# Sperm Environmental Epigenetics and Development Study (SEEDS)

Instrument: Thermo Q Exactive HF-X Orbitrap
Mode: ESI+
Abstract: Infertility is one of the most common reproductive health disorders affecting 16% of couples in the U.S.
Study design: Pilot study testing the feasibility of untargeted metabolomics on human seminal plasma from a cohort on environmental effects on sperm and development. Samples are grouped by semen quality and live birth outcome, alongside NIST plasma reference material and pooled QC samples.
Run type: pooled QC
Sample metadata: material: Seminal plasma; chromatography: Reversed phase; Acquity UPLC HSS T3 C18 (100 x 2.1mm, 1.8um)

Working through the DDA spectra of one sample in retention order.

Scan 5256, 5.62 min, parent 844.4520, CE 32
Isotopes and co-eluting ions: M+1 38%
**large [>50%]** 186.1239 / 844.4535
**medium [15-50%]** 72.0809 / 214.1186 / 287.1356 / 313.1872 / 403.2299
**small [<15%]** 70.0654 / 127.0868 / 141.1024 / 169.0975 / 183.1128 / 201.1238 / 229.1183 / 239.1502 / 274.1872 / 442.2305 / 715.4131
Ion C35H62N11O13+, likely [M+H]+ of C35H61N11O13; structure open.
Peak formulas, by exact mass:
- 70.0654 = C4H8N+
- 72.0809 = C4H10N+
- 127.0868 = C6H11N2O+
- 141.1024 = C7H13N2O+
- 169.0975 = C8H13N2O2+
- 183.1128 = C9H15N2O2+
- 186.1239 = C8H16N3O2+
- 201.1238 = C9H17N2O3+
- 214.1186 = C9H16N3O3+
- 229.1183 = C10H17N2O4+
- 239.1502 = C11H19N4O2+
- 274.1872 = C11H24N5O3+
- 313.1872 = C14H25N4O4+
- 844.4535 = C35H62N11O13+ (precursor)
Candidates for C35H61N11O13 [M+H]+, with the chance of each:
- CC(C)C(NC(=O)C(N)CC(N)=O)C(=O)NC(C(=O)NC(CCC(=O)O)C(=O)NC(C(=O)NC(CCCNC(=N)N)C(=O)NC(CCC(=O)O)C(=O)O)C(C)C)C(C)C (in silico) 13%
- not listed 87%

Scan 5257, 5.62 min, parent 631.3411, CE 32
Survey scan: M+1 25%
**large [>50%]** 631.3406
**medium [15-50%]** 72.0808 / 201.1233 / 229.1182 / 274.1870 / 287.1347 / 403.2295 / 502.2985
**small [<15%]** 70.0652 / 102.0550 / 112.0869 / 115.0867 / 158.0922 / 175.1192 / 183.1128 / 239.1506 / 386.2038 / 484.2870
Ion C26H47N8O10+, likely [M+H]+ of C26H46N8O10; structure open.
Peak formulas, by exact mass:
- 70.0652 = C4H8N+
- 72.0808 = C4H10N+
- 102.0550 = C4H8NO2+
- 112.0869 = C5H10N3+
- 115.0867 = C5H11N2O+
- 158.0922 = C6H12N3O2+
- 175.1192 = C6H15N4O2+
- 183.1128 = C9H15N2O2+
- 201.1233 = C9H17N2O3+
- 229.1182 = C10H17N2O4+
- 239.1506 = C11H19N4O2+
- 274.1870 = C11H24N5O3+
- 502.2985 = C21H40N7O7+
- 631.3406 = C26H47N8O10+ (precursor)
Candidates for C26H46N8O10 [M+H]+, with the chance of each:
- CC(C)C(NC(=O)C(N)CCC(=O)O)C(=O)NC(C(=O)NC(CCCNC(=N)N)C(=O)NC(CCC(=O)O)C(=O)O)C(C)C (in silico) 11%
- not listed 89%

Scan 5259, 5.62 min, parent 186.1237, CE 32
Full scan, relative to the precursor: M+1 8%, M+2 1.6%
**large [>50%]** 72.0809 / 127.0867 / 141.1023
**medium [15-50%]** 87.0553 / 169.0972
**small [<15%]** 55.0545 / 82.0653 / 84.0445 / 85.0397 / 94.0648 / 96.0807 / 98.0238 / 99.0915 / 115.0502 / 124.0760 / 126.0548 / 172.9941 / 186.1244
Ion formula probably C8H16N3O2+.
Peak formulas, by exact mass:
- 72.0809 = C4H10N+
- 82.0653 = C5H8N+
- 87.0553 = C3H7N2O+ loss of C5H9NO
- 96.0807 = C6H10N+ loss of C2H6N2O2
- 98.0238 = C4H4NO2+ loss of C4H12N2
- 99.0915 = C5H11N2+ loss of C3H5NO2
- 124.0760 = C7H10NO+ loss of CH6N2O
- 126.0548 = C6H8NO2+ loss of C2H8N2
- 127.0867 = C6H11N2O+ loss of C2H5NO
- 141.1023 = C7H13N2O+ loss of CH3NO
- 169.0972 = C8H13N2O2+ loss of NH3
- 186.1244 = C8H16N3O2+ (precursor)

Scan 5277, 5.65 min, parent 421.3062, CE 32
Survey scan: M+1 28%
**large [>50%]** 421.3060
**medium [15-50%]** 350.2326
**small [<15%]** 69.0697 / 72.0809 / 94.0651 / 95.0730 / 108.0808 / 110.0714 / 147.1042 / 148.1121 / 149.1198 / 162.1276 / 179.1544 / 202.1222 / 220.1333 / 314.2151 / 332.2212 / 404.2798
Ion formula probably C24H41N2O4+.
Peak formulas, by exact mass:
- 72.0809 = C4H10N+
- 94.0651 = C6H8N+
- 108.0808 = C7H10N+
- 148.1121 = C10H14N+
- 162.1276 = C11H16N+
- 179.1544 = C11H19N2+
- 220.1333 = C13H18NO2+
- 332.2212 = C20H30NO3+ loss of C4H11NO
- 350.2326 = C20H32NO4+ loss of C4H9N
- 404.2798 = C24H38NO4+ loss of NH3
- 421.3060 = C24H41N2O4+ (precursor)

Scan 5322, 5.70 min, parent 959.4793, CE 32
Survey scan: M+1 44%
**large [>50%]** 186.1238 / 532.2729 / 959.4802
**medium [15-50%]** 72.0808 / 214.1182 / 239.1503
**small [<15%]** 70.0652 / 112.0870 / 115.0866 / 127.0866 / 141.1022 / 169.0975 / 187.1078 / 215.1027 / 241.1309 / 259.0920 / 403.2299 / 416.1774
Ion C39H67N12O16+, likely [M+H]+ of C39H66N12O16; structure open.
Peak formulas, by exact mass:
- 70.0652 = C4H8N+
- 72.0808 = C4H10N+
- 112.0870 = C5H10N3+
- 115.0866 = C5H11N2O+
- 127.0866 = C6H11N2O+
- 141.1022 = C7H13N2O+
- 169.0975 = C8H13N2O2+
- 186.1238 = C8H16N3O2+
- 187.1078 = C8H15N2O3+
- 214.1182 = C9H16N3O3+
- 215.1027 = C9H15N2O4+
- 239.1503 = C11H19N4O2+
- 241.1309 = C12H19NO4+•
- 259.0920 = C10H15N2O6+
- 959.4802 = C39H67N12O16+ (precursor)

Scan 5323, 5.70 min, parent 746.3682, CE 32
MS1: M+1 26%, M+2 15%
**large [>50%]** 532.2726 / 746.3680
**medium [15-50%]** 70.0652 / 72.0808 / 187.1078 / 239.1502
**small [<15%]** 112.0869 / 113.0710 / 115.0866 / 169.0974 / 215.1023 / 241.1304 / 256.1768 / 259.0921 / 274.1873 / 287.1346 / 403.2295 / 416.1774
Ion C30H52N9O13+, likely [M+H]+ of C30H51N9O13; structure open.
Peak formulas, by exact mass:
- 70.0652 = C4H8N+
- 72.0808 = C4H10N+
- 112.0869 = C5H10N3+
- 113.0710 = C5H9N2O+
- 115.0866 = C5H11N2O+
- 169.0974 = C8H13N2O2+
- 187.1078 = C8H15N2O3+
- 215.1023 = C9H15N2O4+
- 239.1502 = C11H19N4O2+
- 241.1304 = C10H17N4O3+
- 256.1768 = C11H22N5O2+
- 259.0921 = C10H15N2O6+
- 274.1873 = C11H24N5O3+
- 746.3680 = C30H52N9O13+ (precursor)
Candidates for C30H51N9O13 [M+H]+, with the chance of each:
- CC(C)C(N)C(=O)NC(CC(=O)O)C(=O)NC(C(=O)NC(CCCNC(=N)N)C(=O)NC(CCC(=O)O)C(=O)NC(CCC(=O)O)C(=O)O)C(C)C (in silico) 13%
- not listed 87%

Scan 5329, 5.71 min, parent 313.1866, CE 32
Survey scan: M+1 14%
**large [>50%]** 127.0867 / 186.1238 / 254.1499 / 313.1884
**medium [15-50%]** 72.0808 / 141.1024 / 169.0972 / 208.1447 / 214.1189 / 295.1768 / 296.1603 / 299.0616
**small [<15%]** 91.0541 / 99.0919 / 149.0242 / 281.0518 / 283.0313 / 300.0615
The ion is C14H25N4O4+.
Peak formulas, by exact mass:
- 72.0808 = C4H10N+
- 91.0541 = C7H7+
- 99.0919 = C5H11N2+
- 127.0867 = C6H11N2O+
- 141.1024 = C7H13N2O+
- 149.0242 = C8H5O3+
- 169.0972 = C8H13N2O2+
- 186.1238 = C8H16N3O2+
- 208.1447 = C11H18N3O+
- 214.1189 = C9H16N3O3+ loss of C5H9NO
- 254.1499 = C12H20N3O3+ loss of C2H5NO
- 295.1768 = C14H23N4O3+ loss of H2O
- 296.1603 = C14H22N3O4+ loss of NH3
- 313.1884 = C14H25N4O4+ (precursor)

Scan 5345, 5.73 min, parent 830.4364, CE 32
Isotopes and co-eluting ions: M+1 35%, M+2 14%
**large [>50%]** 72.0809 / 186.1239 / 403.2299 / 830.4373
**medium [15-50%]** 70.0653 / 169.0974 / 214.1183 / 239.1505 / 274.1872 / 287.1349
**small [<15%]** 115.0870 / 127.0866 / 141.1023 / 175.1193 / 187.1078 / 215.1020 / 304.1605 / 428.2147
Ion C34H60N11O13+, likely [M+H]+ of C34H59N11O13; structure open.
Peak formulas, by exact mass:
- 70.0653 = C4H8N+
- 72.0809 = C4H10N+
- 115.0870 = C5H11N2O+
- 127.0866 = C6H11N2O+
- 141.1023 = C7H13N2O+
- 169.0974 = C8H13N2O2+
- 175.1193 = C6H15N4O2+
- 186.1239 = C8H16N3O2+
- 187.1078 = C8H15N2O3+
- 214.1183 = C9H16N3O3+
- 215.1020 = C9H15N2O4+
- 239.1505 = C11H19N4O2+
- 274.1872 = C11H24N5O3+
- 830.4373 = C34H60N11O13+ (precursor)
Candidates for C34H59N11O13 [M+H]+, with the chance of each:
- CC(C)C(NC(=O)C(N)CC(N)=O)C(=O)NC(C(=O)NC(CC(=O)O)C(=O)NC(C(=O)NC(CCCNC(=N)N)C(=O)NC(CCC(=O)O)C(=O)O)C(C)C)C(C)C (in silico) 11%
- not listed 89%

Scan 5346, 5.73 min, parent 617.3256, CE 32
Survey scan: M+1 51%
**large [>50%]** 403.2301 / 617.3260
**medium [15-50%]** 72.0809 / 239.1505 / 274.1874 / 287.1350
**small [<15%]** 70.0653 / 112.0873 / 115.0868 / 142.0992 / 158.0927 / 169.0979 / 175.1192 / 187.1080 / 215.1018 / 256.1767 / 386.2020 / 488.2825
Ion C25H45N8O10+, likely [M+H]+ of C25H44N8O10; structure open. Likely class: Carboxylic acids and derivatives.
Peak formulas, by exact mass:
- 70.0653 = C4H8N+
- 72.0809 = C4H10N+
- 112.0873 = C5H10N3+
- 115.0868 = C5H11N2O+
- 175.1192 = C6H15N4O2+
- 187.1080 = C8H15N2O3+
- 239.1505 = C11H19N4O2+
- 256.1767 = C11H22N5O2+
- 274.1874 = C11H24N5O3+
- 287.1350 = C11H19N4O5+
- 488.2825 = C20H38N7O7+
- 617.3260 = C25H45N8O10+ (precursor)
Candidates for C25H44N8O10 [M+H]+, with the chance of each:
- CC(C)C(N)C(=O)NC(CC(=O)O)C(=O)NC(C(=O)NC(CCCNC(=N)N)C(=O)NC(CCC(=O)O)C(=O)O)C(C)C (in silico) 7%
- CC(C)C(NC(=O)C(N)CC(=O)O)C(=O)NC(C(=O)NC(CCCNC(=N)N)C(=O)NC(CCC(=O)O)C(=O)O)C(C)C (in silico) 5%
- not listed 88%

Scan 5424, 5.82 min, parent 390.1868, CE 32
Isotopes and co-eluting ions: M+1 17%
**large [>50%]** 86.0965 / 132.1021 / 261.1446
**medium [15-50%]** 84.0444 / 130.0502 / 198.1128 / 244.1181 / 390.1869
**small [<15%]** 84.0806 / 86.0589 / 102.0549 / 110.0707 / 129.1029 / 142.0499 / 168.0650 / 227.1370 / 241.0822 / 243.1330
Ion C16H28N3O8+, likely [M+H]+ of C16H27N3O8; structure open.
Peak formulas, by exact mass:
- 84.0444 = C4H6NO+
- 84.0806 = C5H10N+
- 86.0965 = C5H12N+
- 102.0549 = C4H8NO2+
- 110.0707 = C5H8N3+
- 129.1029 = C6H13N2O+
- 130.0502 = C5H8NO3+
- 132.1021 = C6H14NO2+
- 142.0499 = C6H8NO3+
- 168.0650 = C8H10NO3+
- 198.1128 = C10H16NO3+
- 241.0822 = C10H13N2O5+
- 244.1181 = C11H18NO5+
- 261.1446 = C11H21N2O5+
- 390.1869 = C16H28N3O8+ (precursor)
Candidates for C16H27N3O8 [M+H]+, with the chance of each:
- CC(C)CC(NC(=O)CCC(NC(=O)CCC(N)C(=O)O)C(=O)O)C(=O)O (in silico) 19%
- not listed 81%

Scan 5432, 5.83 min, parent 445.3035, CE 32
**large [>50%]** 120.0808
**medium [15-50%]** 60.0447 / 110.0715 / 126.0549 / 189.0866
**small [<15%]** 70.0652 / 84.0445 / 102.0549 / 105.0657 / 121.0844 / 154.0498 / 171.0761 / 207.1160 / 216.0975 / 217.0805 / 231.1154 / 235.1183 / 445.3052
The ion is C24H42N2NaO4+. This ion alone may not settle the call.
Peak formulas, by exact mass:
- 60.0447 = C2H6NO+
- 70.0652 = C4H8N+
- 84.0445 = C4H6NO+
- 102.0549 = C4H8NO2+
- 105.0657 = C3H9N2O2+
- 120.0808 = C8H10N+
- 126.0549 = C6H8NO2+
- 154.0498 = C7H8NO3+
- 171.0761 = C7H11N2O3+
- 189.0866 = C7H13N2O4+
- 445.3052 = C24H42N2NaO4+ (precursor)

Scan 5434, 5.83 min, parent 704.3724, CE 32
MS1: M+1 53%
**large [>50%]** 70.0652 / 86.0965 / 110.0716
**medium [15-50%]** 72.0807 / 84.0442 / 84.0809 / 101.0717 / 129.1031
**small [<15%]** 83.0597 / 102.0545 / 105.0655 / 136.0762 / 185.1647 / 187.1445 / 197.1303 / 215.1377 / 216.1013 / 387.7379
Formula C41H46FN7O3 ([M+H]+), rings plus double bonds: 22. No structure assigned.
Peak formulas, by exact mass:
- 70.0652 = C4H8N+
- 72.0807 = C4H10N+
- 83.0597 = C4H7N2+
- 84.0442 = C4H6NO+
- 84.0809 = C5H10N+
- 86.0965 = C5H12N+
- 101.0717 = C4H9N2O+
- 102.0545 = C4H8NO2+
- 105.0655 = C3H9N2O2+
- 129.1031 = C6H13N2O+
- 185.1647 = C10H21N2O+
- 187.1445 = C9H19N2O2+
- 197.1303 = C7H18FN2O3+

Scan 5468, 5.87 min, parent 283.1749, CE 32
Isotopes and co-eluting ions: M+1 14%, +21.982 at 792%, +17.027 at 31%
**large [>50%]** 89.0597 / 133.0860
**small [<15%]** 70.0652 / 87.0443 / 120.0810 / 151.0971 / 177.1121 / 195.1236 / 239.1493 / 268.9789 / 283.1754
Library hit: Hexaethylene glycol; C12H26O7; [M+H]+; OCCOCCOCCOCCOCCOCCO.
Peak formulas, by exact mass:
- 87.0443 = C4H7O2+
- 89.0597 = C4H9O2+ (piece *CCOCCO)
- 133.0860 = C6H13O3+ (piece *CCOCCOCCO)
- 151.0971 = C6H15O4+ (piece *OCCOCCOCCO)
- 177.1121 = C8H17O4+ (piece *CCOCCOCCOCCO)
- 195.1236 = C8H19O5+ (piece *OCCOCCOCCOCCO)
- 239.1493 = C10H23O6+ loss of C2H4O
- 283.1754 = C12H27O7+ (precursor)

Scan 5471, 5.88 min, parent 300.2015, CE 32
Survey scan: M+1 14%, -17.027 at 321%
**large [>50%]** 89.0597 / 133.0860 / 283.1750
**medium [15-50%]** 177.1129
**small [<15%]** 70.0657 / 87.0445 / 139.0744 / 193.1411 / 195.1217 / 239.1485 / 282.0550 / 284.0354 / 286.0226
C12H26O7, seen as [M+NH4]+; assigned to Hexaethylene glycol, OCCOCCOCCOCCOCCOCCO. Likely class: Organooxygen compounds.
Peak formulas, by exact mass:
- 89.0597 = C4H9O2+ (piece *CCOCCO)
- 133.0860 = C6H13O3+ (piece *CCOCCOCCO)
- 239.1485 = C10H23O6+ (piece *OCCOCCOCCOCCOCCO)
- 283.1750 = C12H27O7+ loss of NH3
Candidates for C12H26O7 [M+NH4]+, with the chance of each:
- Hexaethylene glycol, OCCOCCOCCOCCOCCOCCO 94%
- not listed 6%

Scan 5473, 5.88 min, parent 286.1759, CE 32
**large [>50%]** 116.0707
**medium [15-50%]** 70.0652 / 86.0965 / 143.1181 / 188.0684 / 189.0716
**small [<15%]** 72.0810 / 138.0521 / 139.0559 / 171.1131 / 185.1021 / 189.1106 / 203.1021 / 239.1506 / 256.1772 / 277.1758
Ion C13H24N3O4+, likely [M+H]+ of C13H23N3O4; structure open.
Peak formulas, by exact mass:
- 70.0652 = C4H8N+
- 72.0810 = C4H10N+
- 86.0965 = C5H12N+
- 116.0707 = C5H10NO2+
- 143.1181 = C7H15N2O+
- 171.1131 = C8H15N2O2+
Candidates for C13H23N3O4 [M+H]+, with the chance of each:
- Ala-Val-Pro, CC(N)C(=O)NC(C(=O)N1CCCC1C(=O)O)C(C)C 51%
- Val-Ala-Pro, CC(NC(=O)C(N)C(C)C)C(=O)N1CCCC1C(=O)O 4%
- CC(C)CC(N)C(=O)NCC(=O)N1CCCC1C(=O)O 4%
- not listed 41%

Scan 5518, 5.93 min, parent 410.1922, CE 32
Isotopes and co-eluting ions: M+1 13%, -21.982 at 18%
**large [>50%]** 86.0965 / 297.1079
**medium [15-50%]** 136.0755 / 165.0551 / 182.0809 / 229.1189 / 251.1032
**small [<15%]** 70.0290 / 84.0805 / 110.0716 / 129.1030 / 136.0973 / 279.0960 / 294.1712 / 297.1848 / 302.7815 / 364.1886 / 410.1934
Ion C19H28N3O7+, likely [M+H]+ of C19H27N3O7; structure open.
Peak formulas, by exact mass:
- 70.0290 = C3H4NO+
- 84.0805 = C5H10N+
- 86.0965 = C5H12N+
- 110.0716 = C5H8N3+
- 129.1030 = C6H13N2O+
- 136.0755 = C8H10NO+
- 165.0551 = C9H9O3+
- 182.0809 = C9H12NO3+
- 229.1189 = C10H17N2O4+
- 251.1032 = C12H15N2O4+
- 297.1079 = C13H17N2O6+
- 410.1934 = C19H28N3O7+ (precursor)

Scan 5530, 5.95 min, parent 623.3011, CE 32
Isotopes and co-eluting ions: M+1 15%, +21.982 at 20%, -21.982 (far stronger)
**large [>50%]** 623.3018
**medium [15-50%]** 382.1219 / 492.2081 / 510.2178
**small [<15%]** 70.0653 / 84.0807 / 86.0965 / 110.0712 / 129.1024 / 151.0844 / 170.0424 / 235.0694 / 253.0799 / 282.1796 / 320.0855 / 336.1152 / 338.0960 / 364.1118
Ion C26H44N6NaO10+, likely [M+Na]+ of C26H44N6O10; structure open. Likely class: Polypeptides.
Peak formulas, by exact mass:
- 70.0653 = C4H8N+
- 84.0807 = C5H10N+
- 86.0965 = C5H12N+
- 110.0712 = C5H8N3+
- 129.1024 = C6H13N2O+
- 151.0844 = C6H12N2NaO+
- 170.0424 = C5H9NNaO4+
- 235.0694 = C9H12N2NaO4+
- 253.0799 = C9H14N2NaO5+
- 282.1796 = C12H25N3NaO3+
- 320.0855 = C12H15N3NaO6+
- 336.1152 = C10H18N5O8+
- 364.1118 = C14H19N3NaO7+
- 510.2178 = C20H33N5NaO9+
- 623.3018 = C26H44N6NaO10+ (precursor)

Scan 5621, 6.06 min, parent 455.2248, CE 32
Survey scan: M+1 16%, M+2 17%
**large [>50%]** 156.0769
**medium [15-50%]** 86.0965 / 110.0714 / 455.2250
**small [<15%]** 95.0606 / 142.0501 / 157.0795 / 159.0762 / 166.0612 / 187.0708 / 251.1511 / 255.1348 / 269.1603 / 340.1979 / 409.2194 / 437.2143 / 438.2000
Ion C19H31N6O7+, likely [M+H]+ of C19H30N6O7; structure open.
Peak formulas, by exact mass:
- 86.0965 = C5H12N+
- 110.0714 = C5H8N3+
- 156.0769 = C6H10N3O2+
- 159.0762 = C6H11N2O3+
- 187.0708 = C7H11N2O4+
- 455.2250 = C19H31N6O7+ (precursor)
Candidates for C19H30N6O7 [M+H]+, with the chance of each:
- CCC(C)C(NC(=O)CNC(=O)C(N)CCC(=O)O)C(=O)NC(Cc1cnc[nH]1)C(=O)O (in silico) 12%
- CC(C)CC(NC(=O)CNC(=O)C(N)CCC(=O)O)C(=O)NC(Cc1cnc[nH]1)C(=O)O (in silico) 4%
- not listed 84%

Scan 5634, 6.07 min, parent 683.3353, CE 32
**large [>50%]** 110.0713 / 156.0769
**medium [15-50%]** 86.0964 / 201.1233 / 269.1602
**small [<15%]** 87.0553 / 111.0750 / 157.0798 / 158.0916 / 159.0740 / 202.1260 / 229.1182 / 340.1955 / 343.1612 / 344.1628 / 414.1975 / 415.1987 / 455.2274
Ion C29H47N8O11+, likely [M+H]+ of C29H46N8O11; structure open.
Peak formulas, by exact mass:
- 86.0964 = C5H12N+
- 87.0553 = C3H7N2O+
- 110.0713 = C5H8N3+
- 156.0769 = C6H10N3O2+
- 158.0916 = C6H12N3O2+
- 201.1233 = C9H17N2O3+
- 229.1182 = C10H17N2O4+
- 344.1628 = C19H18N7+
- 415.1987 = C21H27N4O5+
- 455.2274 = C23H35O9+

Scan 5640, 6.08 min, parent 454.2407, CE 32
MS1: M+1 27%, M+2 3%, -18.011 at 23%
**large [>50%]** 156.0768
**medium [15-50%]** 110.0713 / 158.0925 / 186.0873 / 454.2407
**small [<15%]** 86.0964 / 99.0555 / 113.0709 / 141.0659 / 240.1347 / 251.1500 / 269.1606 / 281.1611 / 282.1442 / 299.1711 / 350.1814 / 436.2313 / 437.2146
Ion C19H32N7O6+, likely [M+H]+ of C19H31N7O6; structure open. Likely class: Polypeptides.
Peak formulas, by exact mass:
- 86.0964 = C5H12N+
- 110.0713 = C5H8N3+
- 141.0659 = C6H9N2O2+
- 156.0768 = C6H10N3O2+
- 158.0925 = C6H12N3O2+
- 186.0873 = C7H12N3O3+
- 269.1606 = C12H21N4O3+
- 299.1711 = C13H23N4O4+
- 454.2407 = C19H32N7O6+ (precursor)
Candidates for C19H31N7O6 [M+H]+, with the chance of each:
- CC(C)CC(NC(=O)C(C)NC(=O)C(N)CC(N)=O)C(=O)NC(Cc1cnc[nH]1)C(=O)O (in silico) 13%
- not listed 87%

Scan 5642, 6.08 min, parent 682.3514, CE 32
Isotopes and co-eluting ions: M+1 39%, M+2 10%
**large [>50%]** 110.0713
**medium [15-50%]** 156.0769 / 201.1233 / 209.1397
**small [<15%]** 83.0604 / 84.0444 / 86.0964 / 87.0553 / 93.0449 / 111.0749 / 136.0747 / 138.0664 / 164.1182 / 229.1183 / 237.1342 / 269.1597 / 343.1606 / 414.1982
Ion C29H48N9O10+, likely [M+H]+ of C29H47N9O10; structure open.
Peak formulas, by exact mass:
- 83.0604 = C4H7N2+
- 84.0444 = C4H6NO+
- 86.0964 = C5H12N+
- 87.0553 = C3H7N2O+
- 93.0449 = C5H5N2+
- 110.0713 = C5H8N3+
- 156.0769 = C6H10N3O2+
- 164.1182 = C9H14N3+
- 201.1233 = C9H17N2O3+
- 209.1397 = C10H17N4O+
- 229.1183 = C10H17N2O4+
- 414.1982 = C17H28N5O7+

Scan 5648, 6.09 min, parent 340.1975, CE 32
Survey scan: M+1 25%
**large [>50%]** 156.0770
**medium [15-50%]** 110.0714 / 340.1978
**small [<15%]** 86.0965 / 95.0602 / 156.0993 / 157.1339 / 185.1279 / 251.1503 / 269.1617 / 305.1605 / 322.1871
Ion C15H26N5O4+, likely [M+H]+ of C15H25N5O4; structure open. Likely class: Polypeptides.
Peak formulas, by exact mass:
- 86.0965 = C5H12N+
- 110.0714 = C5H8N3+
- 156.0770 = C6H10N3O2+
- 157.1339 = C8H17N2O+
- 269.1617 = C12H21N4O3+ loss of C3H5NO
- 340.1978 = C15H26N5O4+ (precursor)
Candidates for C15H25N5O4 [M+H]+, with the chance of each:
- CCC(C)C(NC(=O)C(C)N)C(=O)NC(Cc1cnc[nH]1)C(=O)O 46%
- CC(C)CC(NC(=O)C(C)N)C(=O)NC(Cc1cnc[nH]1)C(=O)O 5%
- not listed 49%

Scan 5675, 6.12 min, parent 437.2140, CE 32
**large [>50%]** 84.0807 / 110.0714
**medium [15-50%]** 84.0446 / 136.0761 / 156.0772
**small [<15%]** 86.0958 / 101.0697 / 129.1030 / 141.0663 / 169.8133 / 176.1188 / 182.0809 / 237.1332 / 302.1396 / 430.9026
The ion is C19H29N6O6+. This ion alone may not settle the call.
Peak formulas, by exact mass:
- 84.0446 = C4H6NO+
- 84.0807 = C5H10N+
- 86.0958 = C5H12N+
- 110.0714 = C5H8N3+
- 129.1030 = C6H13N2O+
- 136.0761 = C8H10NO+
- 141.0663 = C6H9N2O2+
- 156.0772 = C6H10N3O2+
- 176.1188 = C10H14N3+
- 182.0809 = C9H12NO3+
- 237.1332 = C10H21O6+

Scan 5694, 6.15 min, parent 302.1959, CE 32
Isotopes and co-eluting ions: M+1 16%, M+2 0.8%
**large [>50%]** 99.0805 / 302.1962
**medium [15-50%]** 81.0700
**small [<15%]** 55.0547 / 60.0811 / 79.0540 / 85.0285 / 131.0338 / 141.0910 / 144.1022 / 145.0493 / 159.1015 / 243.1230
The ion is C15H28NO5+.
Peak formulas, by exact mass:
- 60.0811 = C3H10N+
- 81.0700 = C6H9+
- 85.0285 = C4H5O2+
- 99.0805 = C6H11O+
- 144.1022 = C7H14NO2+
- 159.1015 = C8H15O3+
- 243.1230 = C12H19O5+ loss of C3H9N
- 302.1962 = C15H28NO5+ (precursor)

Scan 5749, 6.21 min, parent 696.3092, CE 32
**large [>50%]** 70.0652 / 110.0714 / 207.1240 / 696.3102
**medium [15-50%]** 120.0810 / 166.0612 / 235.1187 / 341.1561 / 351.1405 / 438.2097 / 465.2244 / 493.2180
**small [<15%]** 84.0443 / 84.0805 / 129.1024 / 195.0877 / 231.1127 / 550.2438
Ion C32H42N9O9+, likely [M+H]+ of C32H41N9O9; structure open.
Peak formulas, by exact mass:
- 70.0652 = C4H8N+
- 84.0443 = C4H6NO+
- 84.0805 = C5H10N+
- 110.0714 = C5H8N3+
- 120.0810 = C8H10N+
- 129.1024 = C6H13N2O+
- 166.0612 = C7H8N3O2+
- 195.0877 = C8H11N4O2+
- 207.1240 = C10H15N4O+
- 231.1127 = C13H15N2O2+
- 438.2097 = C18H28N7O6+
- 696.3102 = C32H42N9O9+ (precursor)
Candidates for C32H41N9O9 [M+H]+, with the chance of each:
- NC(=O)CCC(NC(=O)CNC(=O)C(Cc1cnc[nH]1)NC(=O)C1CCCN1C(=O)C(Cc1ccccc1)NC(=O)C1CCC(=O)N1)C(=O)O (in silico) 21%
- not listed 79%

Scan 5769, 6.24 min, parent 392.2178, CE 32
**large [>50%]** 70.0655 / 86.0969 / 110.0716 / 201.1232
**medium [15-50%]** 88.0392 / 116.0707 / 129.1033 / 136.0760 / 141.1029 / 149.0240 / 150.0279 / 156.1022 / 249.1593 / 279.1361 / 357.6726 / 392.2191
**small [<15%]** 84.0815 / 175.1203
Ion C20H30N3O5+, likely [M+H]+ of C20H29N3O5; structure open.
Peak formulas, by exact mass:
- 70.0655 = C4H8N+
- 84.0815 = C5H10N+
- 86.0969 = C5H12N+
- 88.0392 = C3H6NO2+
- 110.0716 = C5H8N3+
- 116.0707 = C5H10NO2+
- 129.1033 = C6H13N2O+
- 136.0760 = C8H10NO+
- 141.1029 = C7H13N2O+
- 149.0240 = C8H5O3+
- 156.1022 = C8H14NO2+
- 201.1232 = C9H17N2O3+
- 249.1593 = C14H21N2O2+
- 279.1361 = C17H17N3O+•
- 392.2191 = C20H30N3O5+ (precursor)

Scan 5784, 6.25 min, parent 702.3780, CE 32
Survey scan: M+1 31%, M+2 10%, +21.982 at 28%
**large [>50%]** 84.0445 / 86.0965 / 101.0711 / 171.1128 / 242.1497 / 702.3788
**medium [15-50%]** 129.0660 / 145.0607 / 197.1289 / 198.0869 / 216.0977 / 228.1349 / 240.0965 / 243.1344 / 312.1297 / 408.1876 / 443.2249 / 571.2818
Ion C29H52N9O11+, likely [M+H]+ of C29H51N9O11; structure open.
Peak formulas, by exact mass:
- 84.0445 = C4H6NO+
- 86.0965 = C5H12N+
- 101.0711 = C4H9N2O+
- 129.0660 = C5H9N2O2+
- 145.0607 = C5H9N2O3+
- 171.1128 = C8H15N2O2+
- 197.1289 = C10H17N2O2+
- 198.0869 = C8H12N3O3+
- 216.0977 = C8H14N3O4+
- 228.1349 = C10H18N3O3+
- 240.0965 = C8H12N6O3+•
- 242.1497 = C11H20N3O3+
- 243.1344 = C11H19N2O4+
- 571.2818 = C23H39N8O9+
- 702.3788 = C29H52N9O11+ (precursor)

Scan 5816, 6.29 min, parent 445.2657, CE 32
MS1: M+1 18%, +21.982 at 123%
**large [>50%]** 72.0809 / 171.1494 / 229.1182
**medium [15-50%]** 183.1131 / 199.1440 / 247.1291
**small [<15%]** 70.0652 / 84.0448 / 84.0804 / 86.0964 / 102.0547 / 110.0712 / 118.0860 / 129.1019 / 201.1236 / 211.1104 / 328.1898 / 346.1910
Ion C20H37N4O7+, likely [M+H]+ of C20H36N4O7; structure open.
Peak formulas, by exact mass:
- 72.0809 = C4H10N+
- 84.0448 = C4H6NO+
- 84.0804 = C5H10N+
- 102.0547 = C4H8NO2+
- 110.0712 = C5H8N3+
- 118.0860 = C5H12NO2+
- 129.1019 = C6H13N2O+
- 171.1494 = C9H19N2O+
- 183.1131 = C9H15N2O2+
- 199.1440 = C10H19N2O2+
- 201.1236 = C9H17N2O3+
- 229.1182 = C10H17N2O4+
- 247.1291 = C10H19N2O5+
- 328.1898 = C18H24N4O2+•
Candidates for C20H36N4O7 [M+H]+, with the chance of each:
- CC(C)C(N)C(=O)NC(C(=O)NC(CCC(=O)O)C(=O)NC(C(=O)O)C(C)C)C(C)C (in silico) 19%
- not listed 81%

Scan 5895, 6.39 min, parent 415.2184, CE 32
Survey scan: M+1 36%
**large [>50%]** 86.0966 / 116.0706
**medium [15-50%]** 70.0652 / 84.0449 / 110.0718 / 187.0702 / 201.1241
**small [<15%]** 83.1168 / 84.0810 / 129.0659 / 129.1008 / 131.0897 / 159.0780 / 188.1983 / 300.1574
Ion C18H31N4O7+, likely [M+H]+ of C18H30N4O7; structure open.
Peak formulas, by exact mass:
- 70.0652 = C4H8N+
- 84.0449 = C4H6NO+
- 84.0810 = C5H10N+
- 86.0966 = C5H12N+
- 110.0718 = C5H8N3+
- 116.0706 = C5H10NO2+
- 129.0659 = C5H9N2O2+
- 201.1241 = C9H17N2O3+
